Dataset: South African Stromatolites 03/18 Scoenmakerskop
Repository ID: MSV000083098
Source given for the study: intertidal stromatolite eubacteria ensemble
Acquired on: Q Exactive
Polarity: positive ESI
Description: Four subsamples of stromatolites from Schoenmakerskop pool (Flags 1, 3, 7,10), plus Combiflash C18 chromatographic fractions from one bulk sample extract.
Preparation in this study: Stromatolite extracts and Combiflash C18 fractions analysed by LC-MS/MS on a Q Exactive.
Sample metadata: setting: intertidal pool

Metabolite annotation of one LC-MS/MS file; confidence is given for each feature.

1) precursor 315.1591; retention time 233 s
121.0285;100 [C7H5O2+] 315.1594;64 [precursor] 215.0704;59 [C13H11O3+] 149.0599;10 [C9H9O2+] 83.0858;6 [C6H11+] 297.1484;3 227.0706;2 105.0339;2
Call: Composition C19H23O4+; not identified further. Class: Benzene and substituted derivatives.

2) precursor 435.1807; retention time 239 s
133.0649;100 [C9H9O+] 163.0755;17 [C10H11O2+] 285.1125;17 [C17H17O4+] 165.0548;13 [C9H9O3+] 179.0704;12 [C10H11O3+] 257.1175;12 [C16H17O3+] 105.0700;9 [C8H9+] 287.0917;8 [C16H15O5+] 135.0804;5 [C9H11O+] 107.0492;5 [C7H7O+]
Call: Composition C26H27O6+; not identified further.

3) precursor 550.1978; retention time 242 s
518.1714;100 [C31H24N3O5+ (loss of CH4O)] 550.1968;38 [precursor] 398.1294;32 [C27H16N3O+] 382.1341;24 [C27H16N3+] 458.1506;21 [C29H20N3O3+ (loss of C3H8O3)] 486.1469;12 501.1683;8 517.1628;7 444.1412;7 522.1523;7
Call: Ion C32H28N3O6+, likely [M+H]+ of C32H27N3O6; structure open.

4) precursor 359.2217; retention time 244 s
109.1013;100 [C8H13+] 189.0912;11 [C12H13O2+] 161.0963;9 [C11H13O+] 133.1013;5 [C10H13+] 143.0857;5 [C11H11+] 359.2219;4 [precursor] 105.0701;4 127.1118;3 289.0972;3
Call: Composition C22H31O4+; not identified further.

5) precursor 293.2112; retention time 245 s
107.0856;100 [C8H11+] 275.2009;85 [C18H27O2+ (loss of H2O)] 293.2099;27 [precursor] 133.1013;26 [C10H13+] 145.1014;21 [C11H13+] 105.0700;21 [C8H9+] 119.0858;20 [C9H11+] 79.0546;20 [C6H7+] 147.1169;19 [C11H15+] 93.0701;18 [C7H9+]
Call: Composition C18H29O3+; not identified further. Class: Fatty Acyls.
